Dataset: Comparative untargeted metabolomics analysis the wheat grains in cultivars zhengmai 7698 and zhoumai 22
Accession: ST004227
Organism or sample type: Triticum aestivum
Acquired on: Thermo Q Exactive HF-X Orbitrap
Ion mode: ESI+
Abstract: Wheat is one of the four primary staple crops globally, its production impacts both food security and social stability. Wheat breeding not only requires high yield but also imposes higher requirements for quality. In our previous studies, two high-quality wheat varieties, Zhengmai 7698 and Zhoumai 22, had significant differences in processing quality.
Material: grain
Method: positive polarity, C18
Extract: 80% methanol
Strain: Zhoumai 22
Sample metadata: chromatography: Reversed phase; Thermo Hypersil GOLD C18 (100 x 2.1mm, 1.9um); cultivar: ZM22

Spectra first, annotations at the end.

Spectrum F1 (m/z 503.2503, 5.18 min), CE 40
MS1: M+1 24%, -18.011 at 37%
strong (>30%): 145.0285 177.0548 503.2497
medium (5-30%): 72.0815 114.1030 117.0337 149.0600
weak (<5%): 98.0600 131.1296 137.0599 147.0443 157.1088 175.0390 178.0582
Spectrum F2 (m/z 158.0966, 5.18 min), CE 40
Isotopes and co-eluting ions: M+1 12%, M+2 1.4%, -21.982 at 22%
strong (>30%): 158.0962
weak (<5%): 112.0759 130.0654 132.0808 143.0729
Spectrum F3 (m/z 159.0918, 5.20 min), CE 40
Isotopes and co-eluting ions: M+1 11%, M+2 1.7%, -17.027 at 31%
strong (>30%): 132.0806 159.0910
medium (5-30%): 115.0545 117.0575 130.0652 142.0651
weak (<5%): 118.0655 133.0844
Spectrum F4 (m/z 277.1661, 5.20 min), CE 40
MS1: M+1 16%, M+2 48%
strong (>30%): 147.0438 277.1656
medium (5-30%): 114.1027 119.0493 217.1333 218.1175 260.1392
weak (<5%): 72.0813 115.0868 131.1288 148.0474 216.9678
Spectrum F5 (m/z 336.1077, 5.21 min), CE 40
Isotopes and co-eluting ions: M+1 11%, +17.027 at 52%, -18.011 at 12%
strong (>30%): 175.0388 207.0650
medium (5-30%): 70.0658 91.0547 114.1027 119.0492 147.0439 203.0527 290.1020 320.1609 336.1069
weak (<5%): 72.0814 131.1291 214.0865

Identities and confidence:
F1 (503.2503): Composition C25H35N4O7+; not identified further.
Peak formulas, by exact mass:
- 503.2497: C25H35N4O7+ (precursor)
- 177.0548: C10H9O3+
- 157.1088: C6H13N4O+
- 149.0600: C9H9O2+
- 147.0443: C9H7O2+
- 145.0285: C9H5O2+
- 137.0599: C8H9O2+
- 131.1296: C5H15N4+
- 117.0337: C8H5O+
- 114.1030: C5H12N3+
- 72.0815: C4H10N+
F2 (158.0966): Composition C11H12N+; not identified further.
Candidates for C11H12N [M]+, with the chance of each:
- 1-ethylquinolin-1-ium, CC[n+]1cccc2ccccc21 (0.13)
- other (0.87)
Peak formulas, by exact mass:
- 158.0962: C11H12N+ (precursor)
- 143.0729: C10H9N+•
- 132.0808: C9H10N+ (loss of C2H2)
- 130.0654: C9H8N+ (loss of C2H4)
F3 (159.0918): Composition C10H11N2+; not identified further.
Peak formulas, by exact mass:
- 159.0910: C10H11N2+ (precursor)
- 142.0651: C10H8N+ (loss of NH3)
- 132.0806: C9H10N+ (loss of HCN)
- 130.0652: C9H8N+ (loss of CH3N)
- 118.0655: C8H8N+ (loss of C2H3N)
- 115.0545: C9H7+ (loss of CH4N2)
F4 (277.1661): [M+H]+, C14H20N4O2, NC(N)=NCCCCNC(=O)C=Cc1ccc(O)cc1, Coumaroyl agmatine [level 2]. Compound class: Phenylpropanoids and polyketides / Cinnamic acids and derivatives.
Peak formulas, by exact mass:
- 277.1656: C14H21N4O2+ (precursor)
- 260.1392: C14H18N3O2+ (loss of NH3)
- 218.1175: C13H16NO2+ (*CCCCNC(=O)C=Cc1ccc(O)cc1)
- 217.1333: C13H17N2O+ (loss of CH4N2O)
- 147.0438: C9H7O2+ coumaroyl acylium
- 131.1288: C5H15N4+ (*NCCCCN=C(N)N)
- 119.0493: C8H7O+ (*C=Cc1ccc(O)cc1)
- 115.0868: C5H11N2O+
- 114.1027: C5H12N3+ (*CCCCN=C(N)N)
- 72.0813: C4H10N+
F5 (336.1077): Composition C16H18NO7+; not identified further.
Peak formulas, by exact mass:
- 336.1069: C16H18NO7+ (precursor)
- 290.1020: C15H16NO5+ (loss of CH2O2)
- 214.0865: C13H12NO2+
- 207.0650: C11H11O4+
- 175.0388: C10H7O3+
- 147.0439: C9H7O2+
- 119.0492: C8H7O+
- 91.0547: C7H7+
- 72.0814: C4H10N+
- 70.0658: C4H8N+
